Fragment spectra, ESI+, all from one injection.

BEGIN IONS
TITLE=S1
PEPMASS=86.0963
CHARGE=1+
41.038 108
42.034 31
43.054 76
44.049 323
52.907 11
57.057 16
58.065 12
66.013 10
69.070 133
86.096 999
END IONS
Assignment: Ion formula C5H12N+; adduct and structure open. (p = 1.00). RT 19.5 min. Collision energy 50.
Annotated peaks: m/z 86.096 C5H12N+ precursor | m/z 69.070 C5H9+ (NH3 lost) | m/z 44.049 C2H6N+ (C3H6 lost) | m/z 43.054 C3H7+ (C2H5N lost) | m/z 42.034 C2H4N+ (C3H8 lost) | m/z 41.038 C3H5+ (C2H7N lost)

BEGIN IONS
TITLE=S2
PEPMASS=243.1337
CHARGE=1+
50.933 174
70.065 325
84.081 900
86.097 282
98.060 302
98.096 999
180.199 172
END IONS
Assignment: Ion formula C11H19N2O4+; adduct and structure open. (p = 0.99). RT 19.5 min. Collision energy 50.
Annotated peaks: m/z 98.096 C6H12N+ | m/z 98.060 C5H8NO+ | m/z 86.097 C5H12N+ | m/z 84.081 C5H10N+ | m/z 70.065 C4H8N+

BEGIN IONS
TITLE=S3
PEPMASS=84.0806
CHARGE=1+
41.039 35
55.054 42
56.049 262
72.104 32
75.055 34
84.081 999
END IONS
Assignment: Ion formula C5H10N+; adduct and structure open. (p = 1.00). RT 19.5 min. Collision energy 50.
Annotated peaks: m/z 84.081 C5H10N+ precursor | m/z 56.049 C3H6N+ (C2H4 lost) | m/z 55.054 C4H7+ (CH3N lost) | m/z 41.039 C3H5+ (C2H5N lost)

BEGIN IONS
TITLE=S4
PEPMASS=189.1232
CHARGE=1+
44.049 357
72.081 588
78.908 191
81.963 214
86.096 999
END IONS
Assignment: C8H17N2O3+; most likely C8H16N2O3 as [M+H]+. No structure assigned. Likely class: Carboxylic acids and derivatives. (p = 0.92). RT 19.5 min. Collision energy 50.
Annotated peaks: m/z 86.096 C5H12N+ | m/z 72.081 C4H10N+ | m/z 44.049 C2H6N+
Candidates for C8H16N2O3 [M+H]+, with the chance of each: 0.17 Gly-Ile, CCC(C)C(NC(=O)CN)C(=O)O | 0.83 something else

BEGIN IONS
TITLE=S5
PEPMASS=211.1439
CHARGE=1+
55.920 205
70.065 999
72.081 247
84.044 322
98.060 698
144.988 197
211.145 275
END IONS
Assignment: Ion formula C11H19N2O2+; adduct and structure open. Likely class: Carboxylic acids and derivatives. (p = 1.00). RT 19.4 min. Collision energy 50.
Annotated peaks: m/z 211.145 C11H19N2O2+ precursor | m/z 98.060 C5H8NO+ | m/z 84.044 C4H6NO+ | m/z 72.081 C4H10N+ | m/z 70.065 C4H8N+

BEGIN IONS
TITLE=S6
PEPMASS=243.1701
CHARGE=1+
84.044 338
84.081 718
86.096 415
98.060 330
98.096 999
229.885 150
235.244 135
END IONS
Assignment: Ion formula C12H23N2O3+; adduct and structure open. (p = 0.96). RT 19.5 min. Collision energy 50.
Annotated peaks: m/z 98.096 C6H12N+ | m/z 98.060 C5H8NO+ | m/z 86.096 C5H12N+ | m/z 84.081 C5H10N+ | m/z 84.044 C4H6NO+

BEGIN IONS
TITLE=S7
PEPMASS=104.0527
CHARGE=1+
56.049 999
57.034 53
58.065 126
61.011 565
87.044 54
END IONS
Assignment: Ion formula C4H10NS+; adduct and structure open. May be an in-source fragment. (p = 1.00). RT 19.5 min. Collision energy 50.
Annotated peaks: m/z 61.011 C2H5S+ (C2H5N lost) | m/z 58.065 C3H8N+ (CH2S lost) | m/z 56.049 C3H6N+ (CH4S lost)

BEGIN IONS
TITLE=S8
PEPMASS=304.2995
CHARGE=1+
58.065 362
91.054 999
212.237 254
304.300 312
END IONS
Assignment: Ion formula C21H38N+; adduct and structure open. Likely class: Benzene and substituted derivatives. (p = 1.00). RT 19.5 min. Collision energy 50.
Annotated peaks: m/z 304.300 C21H38N+ precursor | m/z 212.237 C14H30N+ (C7H8 lost) | m/z 91.054 C7H7+ | m/z 58.065 C3H8N+

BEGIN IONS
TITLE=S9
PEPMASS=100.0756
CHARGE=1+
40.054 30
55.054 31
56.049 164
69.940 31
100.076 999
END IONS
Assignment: Ion formula C5H10NO+; adduct and structure open. (p = 1.00). RT 19.5 min. Collision energy 50.
Annotated peaks: m/z 100.076 C5H10NO+ precursor | m/z 56.049 C3H6N+ (C2H4O lost) | m/z 55.054 C4H7+ (CH3NO lost)
Candidates for C5H11NO2 [M+H-H2O]+, with the chance of each: 0.30 5-aminopentanoate, NCCCCC(=O)O | 0.70 something else

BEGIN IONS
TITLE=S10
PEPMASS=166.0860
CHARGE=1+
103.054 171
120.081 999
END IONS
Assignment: Neutral formula C9H11NO2 ([M+H]+); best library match Phenylalanine, SMILES NC(Cc1ccccc1)C(=O)O. Belongs to Organic acids and derivatives > Carboxylic acids and derivatives. RT 19.5 min. Collision energy 50.
Annotated peaks: m/z 120.081 C8H10N+ (CH2O2 lost) | m/z 103.054 C8H7+ (CH5NO2 lost)

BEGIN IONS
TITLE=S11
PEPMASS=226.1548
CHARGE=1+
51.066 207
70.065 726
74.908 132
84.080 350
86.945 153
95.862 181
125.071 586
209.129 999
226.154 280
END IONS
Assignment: C11H20N3O2+; most likely C11H19N3O2 as [M+H]+. No structure assigned. Likely class: Carboxylic acids and derivatives. (p = 0.79). RT 19.4 min. Collision energy 50.
Annotated peaks: m/z 226.154 C11H20N3O2+ precursor | m/z 209.129 C11H17N2O2+ (NH3 lost) | m/z 125.071 C6H9N2O+ | m/z 84.080 C5H10N+ | m/z 70.065 C4H8N+
Candidates for C11H19N3O2 [M+H]+, with the chance of each: 0.30 NCCCCC1NC(=O)C2CCCN2C1=O | 0.70 something else

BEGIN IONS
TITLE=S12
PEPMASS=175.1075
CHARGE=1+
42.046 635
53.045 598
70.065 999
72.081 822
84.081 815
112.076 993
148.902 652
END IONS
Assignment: Ion formula C7H15N2O3+; adduct and structure open. Likely class: Carboxylic acids and derivatives. (p = 0.99). RT 19.5 min. Collision energy 50.
Annotated peaks: m/z 112.076 C6H10NO+ (CH5NO2 lost) | m/z 84.081 C5H10N+ (C2H5NO3 lost) | m/z 72.081 C4H10N+ | m/z 70.065 C4H8N+
Candidates for C7H14N2O3 [M+H]+, with the chance of each: 0.19 N-epsilon-Formyl-L-lysine, NC(CCCCNC=O)C(=O)O | 0.81 something else

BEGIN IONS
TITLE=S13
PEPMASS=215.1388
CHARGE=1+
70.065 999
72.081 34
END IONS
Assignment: C10H19N2O3+; most likely C10H18N2O3 as [M+H]+. No structure assigned. Likely class: Carboxylic acids and derivatives. (p = 0.99). RT 19.5 min. Collision energy 50.
Annotated peaks: m/z 70.065 C4H8N+
Candidates for C10H18N2O3 [M+H]+, with the chance of each: 0.41 H-Pro-Val-OH, CC(C)C(NC(=O)C1CCCN1)C(=O)O | 0.59 something else

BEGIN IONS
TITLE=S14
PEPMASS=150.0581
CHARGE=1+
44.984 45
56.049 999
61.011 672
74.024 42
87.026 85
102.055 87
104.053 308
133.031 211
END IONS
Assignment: C5H11NO2S, seen as [M+H]+. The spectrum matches Methionine, CSCCC(N)C(=O)O (MSI level 2). Class: Carboxylic acids and derivatives. RT 19.5 min. Collision energy 50.
Annotated peaks: m/z 133.031 C5H9O2S+ (NH3 lost) | m/z 104.053 C4H10NS+ (CH2O2 lost) | m/z 102.055 C4H8NO2+ (CH4S lost) | m/z 87.026 C4H7S+ (CH5NO2 lost) | m/z 61.011 C2H5S+ (C3H7NO2 lost) | m/z 56.049 C3H6N+ (C2H6O2S lost)

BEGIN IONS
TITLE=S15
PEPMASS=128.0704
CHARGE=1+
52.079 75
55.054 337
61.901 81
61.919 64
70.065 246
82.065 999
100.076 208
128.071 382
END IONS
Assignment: Ion formula C6H10NO2+; adduct and structure open. (p = 1.00). RT 19.5 min. Collision energy 50.
Annotated peaks: m/z 128.071 C6H10NO2+ precursor | m/z 100.076 C5H10NO+ (CO lost) | m/z 82.065 C5H8N+ (CH2O2 lost) | m/z 70.065 C4H8N+ (C2H2O2 lost) | m/z 55.054 C4H7+ (C2H3NO2 lost)

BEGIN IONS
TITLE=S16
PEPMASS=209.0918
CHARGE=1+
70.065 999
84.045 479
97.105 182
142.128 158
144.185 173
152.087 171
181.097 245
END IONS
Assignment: Ion formula C10H13N2O3+; adduct and structure open. Likely class: Carboxylic acids and derivatives. (p = 1.00). RT 19.5 min. Collision energy 50.
Annotated peaks: m/z 181.097 C9H13N2O2+ (CO lost) | m/z 84.045 C4H6NO+ | m/z 70.065 C4H8N+
Candidates, with the chance of each: 0.21 1,7-diazatricyclo[7.3.0.03,7]dodecane-2,6,8-trione, O=C1C2CCC(=O)N2C(=O)C2CCCN12 as [M+H]+ | 0.10 Cyclo(Pro-Glu), O=C(O)CCC1NC(=O)C2CCCN2C1=O as [M+H-H2O]+ | 0.06 PyroGlu-Pro, O=C1CCC(C(=O)N2CCCC2C(=O)O)N1 as [M+H-H2O]+ | 0.63 something else

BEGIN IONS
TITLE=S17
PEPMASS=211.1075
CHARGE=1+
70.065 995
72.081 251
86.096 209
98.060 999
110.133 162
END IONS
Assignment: Ion formula C10H15N2O3+; adduct and structure open. (p = 1.00). RT 19.5 min. Collision energy 50.
Annotated peaks: m/z 98.060 C5H8NO+ | m/z 86.096 C5H12N+ | m/z 72.081 C4H10N+ | m/z 70.065 C4H8N+

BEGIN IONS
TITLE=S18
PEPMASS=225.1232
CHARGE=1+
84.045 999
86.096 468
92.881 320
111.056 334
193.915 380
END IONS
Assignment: Ion formula C11H17N2O3+; adduct and structure open. Likely class: Carboxylic acids and derivatives. (p = 0.93). RT 19.5 min. Collision energy 50.
Annotated peaks: m/z 111.056 C5H7N2O+ | m/z 86.096 C5H12N+ | m/z 84.045 C4H6NO+
Candidates for C11H18N2O4 [M+H-H2O]+, with the chance of each: 0.15 Pyroglutamylleucine, CC(C)CC(NC(=O)C1CCC(=O)N1)C(=O)O | 0.85 something else

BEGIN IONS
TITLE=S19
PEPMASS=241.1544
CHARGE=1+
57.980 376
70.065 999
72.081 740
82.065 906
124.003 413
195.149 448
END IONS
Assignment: Ion formula C12H21N2O3+; adduct and structure open. Likely class: Carboxylic acids and derivatives. (p = 1.00). RT 19.5 min. Collision energy 50.
Annotated peaks: m/z 195.149 C11H19N2O+ (CH2O2 lost) | m/z 82.065 C5H8N+ | m/z 72.081 C4H10N+ | m/z 70.065 C4H8N+

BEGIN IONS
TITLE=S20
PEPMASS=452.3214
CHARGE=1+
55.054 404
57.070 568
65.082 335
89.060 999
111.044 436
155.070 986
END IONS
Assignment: Bis[2-(2-butoxyethoxy)ethyl] hexandioate, CCCCOCCOCCOC(=O)CCCCC(=O)OCCOCCOCCCC or a close isomer (C22H42O8, [M+NH4]+). (p = 0.92). RT 19.5 min. Collision energy 50.
Annotated peaks: m/z 155.070 C8H11O3+ | m/z 111.044 C6H7O2+ | m/z 89.060 C4H9O2+ | m/z 57.070 C4H9+ | m/z 55.054 C4H7+
Candidates for C22H42O8 [M+NH4]+, with the chance of each: 0.45 Bis[2-(2-butoxyethoxy)ethyl] hexandioate, CCCCOCCOCCOC(=O)CCCCC(=O)OCCOCCOCCCC | 0.55 something else

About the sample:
Acquired on: Thermo Orbitrap Exploris 240
This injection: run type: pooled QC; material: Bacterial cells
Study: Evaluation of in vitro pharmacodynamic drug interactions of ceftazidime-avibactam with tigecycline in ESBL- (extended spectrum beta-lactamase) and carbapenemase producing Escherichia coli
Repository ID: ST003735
